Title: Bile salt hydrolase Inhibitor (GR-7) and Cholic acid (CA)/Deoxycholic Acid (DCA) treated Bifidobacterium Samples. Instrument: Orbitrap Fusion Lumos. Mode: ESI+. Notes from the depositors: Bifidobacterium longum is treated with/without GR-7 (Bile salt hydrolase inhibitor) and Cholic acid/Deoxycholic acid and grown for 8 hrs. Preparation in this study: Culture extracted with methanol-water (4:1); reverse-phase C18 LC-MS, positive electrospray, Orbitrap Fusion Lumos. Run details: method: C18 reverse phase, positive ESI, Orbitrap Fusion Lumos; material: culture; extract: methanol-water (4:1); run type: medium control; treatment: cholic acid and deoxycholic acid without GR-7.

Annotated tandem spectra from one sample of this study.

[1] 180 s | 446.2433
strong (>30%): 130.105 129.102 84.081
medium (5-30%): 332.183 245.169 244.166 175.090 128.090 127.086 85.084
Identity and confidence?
Ion C19H36N5O5S+, likely [M+H]+ of C19H35N5O5S; structure open. Class: Polypeptides. Estimated probability 1.00.
Peak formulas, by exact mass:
245.169: C12H25N2OS+
244.166: C11H22N3O3+
175.090: C7H15N2OS+
129.102: C6H13N2O+
127.086: C6H11N2O+
84.081: C5H10N+
Chance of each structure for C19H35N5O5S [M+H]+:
CSCCC(NC(=O)C(C)N)C(=O)NC(CCCCN)C(=O)N1CCCC1C(=O)O (in silico), p=0.19
other, p=0.81

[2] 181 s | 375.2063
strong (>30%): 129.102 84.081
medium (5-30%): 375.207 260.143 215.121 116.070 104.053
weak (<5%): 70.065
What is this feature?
Ion C16H31N4O4S+, likely [M+H]+ of C16H30N4O4S; structure open. Class: Carboxylic acids and derivatives. Estimated probability 1.00.
Peak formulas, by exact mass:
375.207: precursor
260.143: C11H22N3O2S+ loss of C5H9NO2
215.121: C10H19N2OS+ loss of C6H12N2O3
129.102: C6H13N2O+
116.070: C5H10NO2+
104.053: C4H10NS+
84.081: C5H10N+
70.065: C4H8N+
Chance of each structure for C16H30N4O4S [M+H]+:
Met-Lys-Pro, CSCCC(N)C(=O)NC(CCCCN)C(=O)N1CCCC1C(=O)O, p=0.47
Lys-Met-Pro, CSCCC(NC(=O)C(N)CCCCN)C(=O)N1CCCC1C(=O)O, p=0.04
other, p=0.49

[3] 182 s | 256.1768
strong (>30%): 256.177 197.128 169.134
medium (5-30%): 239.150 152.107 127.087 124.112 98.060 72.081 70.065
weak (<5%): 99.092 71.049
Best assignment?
The ion is C11H22N5O2+. Class: Carboxylic acids and derivatives. Possibly formed in the source. Estimated probability 0.99.
Peak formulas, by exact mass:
256.177: precursor
239.150: C11H19N4O2+ loss of NH3
197.128: C10H17N2O2+ loss of CH5N3
169.134: C9H17N2O+ loss of C2H5N3O
152.107: C9H14NO+ loss of C2H8N4O
127.087: C6H11N2O+ loss of C5H11N3O
124.112: C8H14N+ loss of C3H8N4O2
99.092: C5H11N2+ loss of C6H11N3O2
98.060: C5H8NO+ loss of C6H14N4O
72.081: C4H10N+ loss of C7H12N4O2
71.049: C4H7O+ loss of C7H15N5O
70.065: C4H8N+ loss of C7H14N4O2

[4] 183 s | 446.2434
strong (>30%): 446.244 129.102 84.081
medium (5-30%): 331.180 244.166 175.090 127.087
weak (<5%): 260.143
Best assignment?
Ion C19H36N5O5S+, likely [M+H]+ of C19H35N5O5S; structure open. Class: Polypeptides. Estimated probability 0.97.
Peak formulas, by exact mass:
446.244: precursor
331.180: C14H27N4O3S+ loss of C5H9NO2
260.143: C11H22N3O2S+ loss of C8H14N2O3
244.166: C11H22N3O3+
175.090: C7H15N2OS+
129.102: C6H13N2O+
127.087: C6H11N2O+
84.081: C5H10N+
Chance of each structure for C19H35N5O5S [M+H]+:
CSCCC(NC(=O)C(C)N)C(=O)NC(CCCCN)C(=O)N1CCCC1C(=O)O (in silico), p=0.13
other, p=0.87

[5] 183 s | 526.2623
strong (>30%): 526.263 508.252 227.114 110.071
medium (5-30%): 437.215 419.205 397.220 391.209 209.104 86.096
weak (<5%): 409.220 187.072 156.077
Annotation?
Ion C22H36N7O8+, likely [M+H]+ of C22H35N7O8; structure open. Class: Polypeptides. Estimated probability 0.98.
Peak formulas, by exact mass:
526.263: precursor
508.252: C22H34N7O7+ loss of H2O
437.215: C19H29N6O6+ loss of C3H7NO2
391.209: C18H27N6O4+ loss of C4H9NO4
227.114: C9H15N4O3+
209.104: C9H13N4O2+
156.077: C6H10N3O2+
110.071: C5H8N3+
86.096: C5H12N+
Chance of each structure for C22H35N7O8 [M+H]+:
CCC(C)C(NC(=O)CNC(=O)C(N)CCC(=O)O)C(=O)NC(Cc1cnc[nH]1)C(=O)NC(C)C(=O)O (in silico), p=0.14
CC(C)CC(NC(=O)CNC(=O)C(N)CCC(=O)O)C(=O)NC(Cc1cnc[nH]1)C(=O)NC(C)C(=O)O, p=0.08
other, p=0.78

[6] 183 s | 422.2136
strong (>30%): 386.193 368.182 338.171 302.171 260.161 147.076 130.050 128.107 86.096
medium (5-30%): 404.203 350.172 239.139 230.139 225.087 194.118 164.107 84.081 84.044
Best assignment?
Ion C17H32N3O9+, likely [M+H]+ of C17H31N3O9; structure open. Estimated probability 0.93.
Peak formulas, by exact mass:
404.203: C17H30N3O8+ loss of H2O
386.193: C17H28N3O7+ loss of 2 H2O
368.182: C17H26N3O6+ loss of 3 H2O
350.172: C17H24N3O5+ loss of H8O4
338.171: C16H24N3O5+ loss of CH8O4
302.171: C13H24N3O5+ loss of C4H8O4
260.161: C11H22N3O4+ loss of C6H10O5
239.139: C12H19N2O3+ loss of C5H13NO6
230.139: C11H20NO4+ loss of C6H12N2O5
225.087: C10H13N2O4+ loss of C7H19NO5
194.118: C11H16NO2+
164.107: C10H14NO+
147.076: C5H11N2O3+
130.050: C5H8NO3+
128.107: C7H14NO+
86.096: C5H12N+
84.081: C5H10N+
84.044: C4H6NO+

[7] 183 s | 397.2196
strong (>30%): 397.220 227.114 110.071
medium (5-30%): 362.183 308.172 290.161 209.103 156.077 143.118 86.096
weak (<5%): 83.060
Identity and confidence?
Ion C17H29N6O5+, likely [M+H]+ of C17H28N6O5; structure open. Class: Polypeptides. Estimated probability 1.00.
Peak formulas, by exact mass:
397.220: precursor
362.183: C17H24N5O4+ loss of H2O + NH3
308.172: C14H22N5O3+ loss of C3H7NO2
290.161: C14H20N5O2+ loss of C3H9NO3
227.114: C9H15N4O3+ loss of C8H14N2O2
209.103: C9H13N4O2+ loss of C8H16N2O3
156.077: C6H10N3O2+
143.118: C7H15N2O+
110.071: C5H8N3+
86.096: C5H12N+
83.060: C4H7N2+
Chance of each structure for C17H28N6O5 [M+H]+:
CC(C)CC(NC(=O)CN)C(=O)NC(Cc1cnc[nH]1)C(=O)NC(C)C(=O)O (in silico), p=0.12
CCC(C)C(NC(=O)CN)C(=O)NC(Cc1cnc[nH]1)C(=O)NC(C)C(=O)O (in silico), p=0.10
other, p=0.78

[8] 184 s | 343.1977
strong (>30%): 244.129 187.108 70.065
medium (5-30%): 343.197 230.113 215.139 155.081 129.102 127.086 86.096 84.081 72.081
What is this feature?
Ion C15H27N4O5+, likely [M+H]+ of C15H26N4O5; structure open. Class: Polypeptides. Estimated probability 0.96.
Peak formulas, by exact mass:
343.197: precursor
244.129: C10H18N3O4+ loss of C5H9NO
230.113: C9H16N3O4+ loss of C6H11NO
215.139: C10H19N2O3+ loss of C5H8N2O2
187.108: C8H15N2O3+ loss of C7H12N2O2
155.081: C7H11N2O2+ loss of C8H16N2O3
129.102: C6H13N2O+
127.086: C6H11N2O+
86.096: C5H12N+
84.081: C5H10N+
72.081: C4H10N+
70.065: C4H8N+
Chance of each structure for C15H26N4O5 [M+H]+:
CC(NC(=O)C1CCCN1C(=O)CNC(=O)C(N)C(C)C)C(=O)O (in silico), p=0.23
other, p=0.77

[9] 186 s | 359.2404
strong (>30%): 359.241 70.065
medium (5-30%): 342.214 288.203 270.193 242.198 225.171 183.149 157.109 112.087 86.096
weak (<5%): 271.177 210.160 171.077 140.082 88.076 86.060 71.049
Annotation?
Ion C15H31N6O4+, likely [M+H]+ of C15H30N6O4; structure open. Class: Polypeptides. Estimated probability 0.96.
Peak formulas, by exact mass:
359.241: precursor
342.214: C15H28N5O4+ loss of NH3
288.203: C12H26N5O3+ loss of C3H5NO
271.177: C12H23N4O3+ loss of C3H8N2O
270.193: C12H24N5O2+ loss of C3H7NO2
242.198: C11H24N5O+ loss of C4H7NO3
225.171: C11H21N4O+ loss of C4H10N2O3
210.160: C11H20N3O+ loss of C4H11N3O3
183.149: C10H19N2O+ loss of C5H12N4O3
171.077: C7H11N2O3+ loss of C8H20N4O
157.109: C6H13N4O+
140.082: C6H10N3O+
112.087: C5H10N3+
88.076: C4H10NO+
86.096: C5H12N+
86.060: C4H8NO+
71.049: C4H7O+
70.065: C4H8N+
Chance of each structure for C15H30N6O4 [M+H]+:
Arg-Leu-Ala, CC(C)CC(NC(=O)C(N)CCCN=C(N)N)C(=O)NC(C)C(=O)O, p=0.16
Arg-Ile-Ala, CCC(C)C(NC(=O)C(N)CCCN=C(N)N)C(=O)NC(C)C(=O)O, p=0.09
other, p=0.75

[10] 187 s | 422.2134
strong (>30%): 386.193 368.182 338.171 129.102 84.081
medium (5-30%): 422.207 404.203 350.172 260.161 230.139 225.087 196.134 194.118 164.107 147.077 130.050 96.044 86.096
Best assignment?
Ion C17H32N3O9+, likely [M+H]+ of C17H31N3O9; structure open. Estimated probability 0.93.
Peak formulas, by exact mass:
404.203: C17H30N3O8+ loss of H2O
386.193: C17H28N3O7+ loss of 2 H2O
368.182: C17H26N3O6+ loss of 3 H2O
350.172: C17H24N3O5+ loss of H8O4
338.171: C16H24N3O5+ loss of CH8O4
260.161: C11H22N3O4+ loss of C6H10O5
230.139: C11H20NO4+ loss of C6H12N2O5
225.087: C10H13N2O4+ loss of C7H19NO5
196.134: C11H18NO2+
194.118: C11H16NO2+
164.107: C10H14NO+
147.077: C5H11N2O3+
130.050: C5H8NO3+
129.102: C6H13N2O+
96.044: C5H6NO+
86.096: C5H12N+
84.081: C5H10N+

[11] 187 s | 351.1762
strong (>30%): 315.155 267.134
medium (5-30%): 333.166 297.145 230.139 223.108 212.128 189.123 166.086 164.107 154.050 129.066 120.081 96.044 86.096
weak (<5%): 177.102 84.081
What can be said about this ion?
Ion C14H27N2O8+, likely [M+H]+ of C14H26N2O8; structure open. Class: Carboxylic acids and derivatives. Estimated probability 0.97.
Peak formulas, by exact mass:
333.166: C14H25N2O7+ loss of H2O
315.155: C14H23N2O6+ loss of 2 H2O
297.145: C14H21N2O5+ loss of 3 H2O
267.134: C13H19N2O4+ loss of CH8O4
230.139: C11H20NO4+ loss of C3H7NO4
223.108: C11H15N2O3+ loss of C3H12O5
212.128: C11H18NO3+ loss of C3H9NO5
189.123: C8H17N2O3+ loss of C6H10O5
177.102: C10H13N2O+ loss of C4H14O7
166.086: C9H12NO2+ loss of C5H15NO6
164.107: C10H14NO+ loss of C4H13NO7
154.050: C7H8NO3+ loss of C7H19NO5
129.066: C5H9N2O2+
120.081: C8H10N+
96.044: C5H6NO+
86.096: C5H12N+
84.081: C5H10N+
Chance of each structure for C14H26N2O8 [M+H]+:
CC(C)CC(NCC(=O)C(O)C(O)C(O)CO)C(=O)NCC(=O)O (in silico), p=0.10
CC(C)CC(NC(C=O)C(O)C(O)C(O)CO)C(=O)NCC(=O)O (in silico), p=0.03
other, p=0.87

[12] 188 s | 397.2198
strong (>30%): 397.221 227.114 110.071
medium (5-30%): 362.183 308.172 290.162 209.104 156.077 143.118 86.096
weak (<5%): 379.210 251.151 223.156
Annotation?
Ion C17H29N6O5+, likely [M+H]+ of C17H28N6O5; structure open. Estimated probability 1.00.
Peak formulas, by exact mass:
397.221: precursor
362.183: C17H24N5O4+ loss of H2O + NH3
308.172: C14H22N5O3+ loss of C3H7NO2
290.162: C14H20N5O2+ loss of C3H9NO3
251.151: C12H19N4O2+ loss of C5H10N2O3
227.114: C9H15N4O3+ loss of C8H14N2O2
223.156: C11H19N4O+ loss of C6H10N2O4
209.104: C9H13N4O2+ loss of C8H16N2O3
156.077: C6H10N3O2+
143.118: C7H15N2O+
110.071: C5H8N3+
86.096: C5H12N+
Chance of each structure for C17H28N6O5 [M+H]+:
CC(C)CC(NC(=O)CN)C(=O)NC(Cc1cnc[nH]1)C(=O)NC(C)C(=O)O (in silico), p=0.12
CCC(C)C(NC(=O)CN)C(=O)NC(Cc1cnc[nH]1)C(=O)NC(C)C(=O)O (in silico), p=0.10
other, p=0.78

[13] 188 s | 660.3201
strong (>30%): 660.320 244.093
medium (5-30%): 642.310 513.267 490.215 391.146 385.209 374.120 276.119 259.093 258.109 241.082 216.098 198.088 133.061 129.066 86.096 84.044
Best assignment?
Ion C27H46N7O12+, likely [M+H]+ of C27H45N7O12; structure open. Class: Polypeptides. Estimated probability 0.99.
Peak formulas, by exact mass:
660.320: precursor
642.310: C27H44N7O11+ loss of H2O
513.267: C22H37N6O8+ loss of C5H9NO4
490.215: C19H32N5O10+ loss of C8H14N2O2
391.146: C14H23N4O9+
385.209: C17H29N4O6+
374.120: C14H20N3O9+
241.082: C10H13N2O5+
216.098: C8H14N3O4+
198.088: C8H12N3O3+
133.061: C4H9N2O3+
129.066: C5H9N2O2+
86.096: C5H12N+
84.044: C4H6NO+

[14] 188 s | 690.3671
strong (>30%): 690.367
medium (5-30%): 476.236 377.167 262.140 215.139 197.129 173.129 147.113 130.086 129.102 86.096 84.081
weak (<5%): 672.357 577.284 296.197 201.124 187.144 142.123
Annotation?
Ion C29H52N7O12+, likely [M+H]+ of C29H51N7O12; structure open. Estimated probability 0.98.
Peak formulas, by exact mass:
690.367: precursor
672.357: C29H50N7O11+ loss of H2O
476.236: C19H34N5O9+
296.197: C15H26N3O3+
215.139: C10H19N2O3+
201.124: C9H17N2O3+
197.129: C10H17N2O2+
187.144: C9H19N2O2+
173.129: C8H17N2O2+
147.113: C6H15N2O2+
142.123: C8H16NO+
130.086: C6H12NO2+
129.102: C6H13N2O+
86.096: C5H12N+
84.081: C5H10N+

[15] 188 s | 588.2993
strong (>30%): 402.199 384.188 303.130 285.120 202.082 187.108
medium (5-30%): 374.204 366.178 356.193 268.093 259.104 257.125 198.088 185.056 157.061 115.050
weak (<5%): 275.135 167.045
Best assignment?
Ion C24H42N7O10+, likely [M+H]+ of C24H41N7O10; structure open. Class: Carboxylic acids and derivatives. Estimated probability 0.96.
Peak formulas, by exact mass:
402.199: C16H28N5O7+ loss of C8H14N2O3
384.188: C16H26N5O6+
374.204: C15H28N5O6+
366.178: C16H24N5O5+
356.193: C15H26N5O5+
303.130: C11H19N4O6+
285.120: C11H17N4O5+
275.135: C10H19N4O5+
268.093: C11H14N3O5+
259.104: C9H15N4O5+
257.125: C10H17N4O4+
202.082: C7H12N3O4+
198.088: C8H12N3O3+
187.108: C8H15N2O3+
185.056: C7H9N2O4+
167.045: C7H7N2O3+
157.061: C6H9N2O3+
115.050: C4H7N2O2+

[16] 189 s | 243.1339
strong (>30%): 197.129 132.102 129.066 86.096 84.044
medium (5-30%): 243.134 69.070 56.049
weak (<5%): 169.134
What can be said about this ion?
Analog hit: Pyroglutamylvaline | CC(C)C(NC(=O)C1CCC(=O)N1)C(=O)O | [M+H]+ | delta +14.0157 | +CH2. So [M+H]+ of C11H18N2O4. Probably one more CH2 (methylated form or homolog); the site is not known. The formula is firmer than the structure.
Peak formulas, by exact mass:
243.134: precursor
197.129: C10H17N2O2+ loss of CH2O2
169.134: C9H17N2O+ loss of C2H2O3
132.102: C6H14NO2+ loss of C5H5NO2
129.066: C5H9N2O2+ loss of C6H10O2
86.096: C5H12N+ loss of C6H7NO4
84.044: C4H6NO+ loss of C7H13NO3
69.070: C5H9+ loss of C6H10N2O4
56.049: C3H6N+ loss of C8H13NO4

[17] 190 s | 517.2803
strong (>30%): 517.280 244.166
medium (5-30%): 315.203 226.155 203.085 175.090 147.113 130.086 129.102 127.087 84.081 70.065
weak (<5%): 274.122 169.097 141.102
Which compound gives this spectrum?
Ion C22H41N6O6S+, likely [M+H]+ of C22H40N6O6S; structure open. Class: Polypeptides. Estimated probability 1.00.
Peak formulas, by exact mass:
517.280: precursor
315.203: C14H27N4O4+
244.166: C11H22N3O3+
226.155: C11H20N3O2+
175.090: C7H15N2OS+
169.097: C8H13N2O2+
147.113: C6H15N2O2+
141.102: C7H13N2O+
130.086: C6H12NO2+
129.102: C6H13N2O+
127.087: C6H11N2O+
84.081: C5H10N+
70.065: C4H8N+
Chance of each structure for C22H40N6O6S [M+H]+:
CSCCC(NC(=O)C(C)N)C(=O)NC(C)C(=O)N1CCCC1C(=O)NC(CCCCN)C(=O)O (in silico), p=0.19
other, p=0.81

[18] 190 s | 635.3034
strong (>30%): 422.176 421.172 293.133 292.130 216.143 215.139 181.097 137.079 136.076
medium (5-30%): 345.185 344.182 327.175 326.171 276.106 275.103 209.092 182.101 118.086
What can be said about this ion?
Ion C29H43N6O10+, likely [M+H]+ of C29H42N6O10; structure open. Class: Carboxylic acids and derivatives. Estimated probability 0.97.
Peak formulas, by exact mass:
421.172: C19H25N4O7+
345.185: C24H25O2+
344.182: C15H26N3O6+
326.171: C15H24N3O5+
293.133: C23H17+
292.130: C14H18N3O4+
276.106: C9H16N4O6+•
215.139: C10H19N2O3+
209.092: C10H13N2O3+
181.097: C9H13N2O2+
136.076: C8H10NO+
118.086: C5H12NO2+
Chance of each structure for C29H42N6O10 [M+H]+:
CC(C)C(NC(=O)C1CCCN1C(=O)C(CCC(=O)O)NC(=O)C(CCC(N)=O)NC(=O)C(N)Cc1ccc(O)cc1)C(=O)O (in silico), p=0.21
other, p=0.79

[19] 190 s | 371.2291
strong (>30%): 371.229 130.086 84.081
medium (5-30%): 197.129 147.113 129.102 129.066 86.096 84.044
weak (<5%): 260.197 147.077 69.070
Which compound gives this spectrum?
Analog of PyroGlu-Pro-Lys (NCCCCC(NC(=O)C1CCCN1C(=O)C1CCC(=O)N1)C(=O)O); mass difference +16.0313, +CH4. Ion C17H31N4O5+, neutral C17H30N4O5. Treat the relationship as a lead only.
Peak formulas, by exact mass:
371.229: precursor
260.197: C12H26N3O3+ loss of C5H5NO2
197.129: C10H17N2O2+ loss of C7H14N2O3
147.113: C6H15N2O2+
130.086: C6H12NO2+
129.102: C6H13N2O+
86.096: C5H12N+
84.081: C5H10N+
84.044: C4H6NO+

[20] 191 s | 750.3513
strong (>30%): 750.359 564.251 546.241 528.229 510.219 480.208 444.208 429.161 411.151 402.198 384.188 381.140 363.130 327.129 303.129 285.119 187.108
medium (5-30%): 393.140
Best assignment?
Unknown.

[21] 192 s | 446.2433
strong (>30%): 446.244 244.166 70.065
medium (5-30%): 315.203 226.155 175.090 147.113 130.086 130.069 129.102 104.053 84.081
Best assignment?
Ion C19H36N5O5S+, likely [M+H]+ of C19H35N5O5S; structure open. Estimated probability 0.99.
Peak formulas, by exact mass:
446.244: precursor
315.203: C14H27N4O4+ loss of C5H9NOS
244.166: C11H22N3O3+
226.155: C11H20N3O2+
175.090: C7H15N2OS+
147.113: C6H15N2O2+
130.086: C6H12NO2+
130.069: C6H12NS+
129.102: C6H13N2O+
104.053: C4H10NS+
84.081: C5H10N+
70.065: C4H8N+
Chance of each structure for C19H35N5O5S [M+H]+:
CSCCC(N)C(=O)NC(C)C(=O)N1CCCC1C(=O)NC(CCCCN)C(=O)O (in silico), p=0.23
other, p=0.77

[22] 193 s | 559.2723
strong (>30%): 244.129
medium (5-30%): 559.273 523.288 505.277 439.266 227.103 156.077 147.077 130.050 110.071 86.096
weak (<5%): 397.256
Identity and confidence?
Ion C23H39N6O10+, likely [M+H]+ of C23H38N6O10; structure open. Estimated probability 0.95.
Peak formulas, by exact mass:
559.273: precursor
439.266: C20H35N6O5+ loss of C3H4O5
397.256: C18H33N6O4+ loss of C5H6O6
244.129: C10H18N3O4+
156.077: C6H10N3O2+
147.077: C5H11N2O3+
130.050: C5H8NO3+
110.071: C5H8N3+
86.096: C5H12N+

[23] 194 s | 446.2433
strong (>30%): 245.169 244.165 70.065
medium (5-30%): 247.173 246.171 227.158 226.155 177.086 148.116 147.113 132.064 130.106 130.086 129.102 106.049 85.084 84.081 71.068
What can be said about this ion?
Ion C19H36N5O5S+, likely [M+H]+ of C19H35N5O5S; structure open. Class: Polypeptides. Estimated probability 0.98.
Peak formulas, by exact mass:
245.169: C12H25N2OS+
244.165: C11H22N3O3+
227.158: C12H23N2S+
226.155: C11H20N3O2+
147.113: C6H15N2O2+
130.086: C6H12NO2+
129.102: C6H13N2O+
84.081: C5H10N+
70.065: C4H8N+
Chance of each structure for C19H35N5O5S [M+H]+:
CSCCC(N)C(=O)NC(C)C(=O)N1CCCC1C(=O)NC(CCCCN)C(=O)O (in silico), p=0.11
other, p=0.89

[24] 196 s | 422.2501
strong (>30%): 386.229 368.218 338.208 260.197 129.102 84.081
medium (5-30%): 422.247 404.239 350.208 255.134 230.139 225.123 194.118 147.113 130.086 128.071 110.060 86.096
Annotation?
Ion C18H36N3O8+, likely [M+H]+ of C18H35N3O8; structure open. Class: Carboxylic acids and derivatives. Estimated probability 0.91.
Peak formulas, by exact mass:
422.247: precursor
404.239: C18H34N3O7+ loss of H2O
386.229: C18H32N3O6+ loss of 2 H2O
368.218: C18H30N3O5+ loss of 3 H2O
350.208: C18H28N3O4+ loss of H8O4
338.208: C17H28N3O4+ loss of CH8O4
260.197: C12H26N3O3+ loss of C6H10O5
230.139: C11H20NO4+ loss of C7H16N2O4
225.123: C11H17N2O3+ loss of C7H19NO5
194.118: C11H16NO2+
147.113: C6H15N2O2+
130.086: C6H12NO2+
129.102: C6H13N2O+
128.071: C6H10NO2+
110.060: C6H8NO+
86.096: C5H12N+
84.081: C5H10N+

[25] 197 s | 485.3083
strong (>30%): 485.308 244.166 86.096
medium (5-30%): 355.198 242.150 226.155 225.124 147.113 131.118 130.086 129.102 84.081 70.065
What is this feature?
Ion C22H41N6O6+, likely [M+H]+ of C22H40N6O6; structure open. Class: Polypeptides. Estimated probability 0.98.
Peak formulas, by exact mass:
485.308: precursor
355.198: C16H27N4O5+ loss of C6H14N2O
244.166: C11H22N3O3+
242.150: C11H20N3O3+
226.155: C11H20N3O2+
225.124: C11H17N2O3+
147.113: C6H15N2O2+
131.118: C6H15N2O+
130.086: C6H12NO2+
129.102: C6H13N2O+
86.096: C5H12N+
84.081: C5H10N+
70.065: C4H8N+
Chance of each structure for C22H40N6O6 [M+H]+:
CCC(C)C(N)C(=O)NC(CCC(N)=O)C(=O)N1CCCC1C(=O)NC(CCCCN)C(=O)O (in silico), p=0.17
CC(C)CC(N)C(=O)NC(CCC(N)=O)C(=O)N1CCCC1C(=O)NC(CCCCN)C(=O)O (in silico), p=0.03
other, p=0.80

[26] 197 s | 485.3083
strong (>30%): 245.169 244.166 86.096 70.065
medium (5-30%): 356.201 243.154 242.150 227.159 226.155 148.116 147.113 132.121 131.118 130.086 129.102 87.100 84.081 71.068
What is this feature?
Ion C22H41N6O6+, likely [M+H]+ of C22H40N6O6; structure open. Class: Polypeptides. Estimated probability 1.00.
Peak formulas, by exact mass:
244.166: C11H22N3O3+
242.150: C11H20N3O3+
226.155: C11H20N3O2+
147.113: C6H15N2O2+
131.118: C6H15N2O+
130.086: C6H12NO2+
129.102: C6H13N2O+
86.096: C5H12N+
84.081: C5H10N+
70.065: C4H8N+
Chance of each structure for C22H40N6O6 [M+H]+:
CCC(C)C(N)C(=O)NC(CCC(N)=O)C(=O)N1CCCC1C(=O)NC(CCCCN)C(=O)O (in silico), p=0.11
CC(C)CC(N)C(=O)NC(CCC(N)=O)C(=O)N1CCCC1C(=O)NC(CCCCN)C(=O)O (in silico), p=0.03
other, p=0.86

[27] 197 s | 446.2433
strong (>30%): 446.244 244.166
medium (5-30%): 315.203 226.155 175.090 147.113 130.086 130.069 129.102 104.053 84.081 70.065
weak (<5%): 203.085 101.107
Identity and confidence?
Ion C19H36N5O5S+, likely [M+H]+ of C19H35N5O5S; structure open. Class: Polypeptides. Estimated probability 0.99.
Peak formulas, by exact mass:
446.244: precursor
315.203: C14H27N4O4+ loss of C5H9NOS
244.166: C11H22N3O3+
226.155: C11H20N3O2+
175.090: C7H15N2OS+
147.113: C6H15N2O2+
130.086: C6H12NO2+
130.069: C6H12NS+
129.102: C6H13N2O+
104.053: C4H10NS+
101.107: C5H13N2+
84.081: C5H10N+
70.065: C4H8N+
Chance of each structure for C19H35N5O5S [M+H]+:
CSCCC(N)C(=O)NC(C)C(=O)N1CCCC1C(=O)NC(CCCCN)C(=O)O (in silico), p=0.23
other, p=0.77

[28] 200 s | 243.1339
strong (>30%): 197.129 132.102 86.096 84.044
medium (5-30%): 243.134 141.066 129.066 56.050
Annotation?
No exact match. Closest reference: Pyroglutamylvaline, CC(C)C(NC(=O)C1CCC(=O)N1)C(=O)O ([M+H]+ 229.1183), shifted by +14.0157 (+CH2). So [M+H]+ of C11H18N2O4. Suggests one more CH2 (methylated form or homolog). The scaffold is a hypothesis.
Peak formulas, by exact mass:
243.134: precursor
197.129: C10H17N2O2+ loss of CH2O2
132.102: C6H14NO2+ loss of C5H5NO2
129.066: C5H9N2O2+ loss of C6H10O2
86.096: C5H12N+ loss of C6H7NO4
84.044: C4H6NO+ loss of C7H13NO3
56.050: C3H6N+ loss of C8H13NO4

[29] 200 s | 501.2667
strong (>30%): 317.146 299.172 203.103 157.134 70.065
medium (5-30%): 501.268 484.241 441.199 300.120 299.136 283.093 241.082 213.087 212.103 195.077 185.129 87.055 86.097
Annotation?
Ion C21H37N6O8+, likely [M+H]+ of C21H36N6O8; structure open. Class: Polypeptides. Estimated probability 0.98.
Peak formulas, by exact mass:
501.268: precursor
484.241: C21H34N5O8+ loss of NH3
441.199: C19H29N4O8+ loss of C2H8N2
317.146: C12H21N4O6+ loss of C9H16N2O2
300.120: C12H18N3O6+
299.172: C13H23N4O4+
299.136: C12H19N4O5+
283.093: C12H15N2O6+
212.103: C9H14N3O3+
195.077: C9H11N2O3+
185.129: C9H17N2O2+
157.134: C8H17N2O+
87.055: C3H7N2O+
86.097: C5H12N+
70.065: C4H8N+
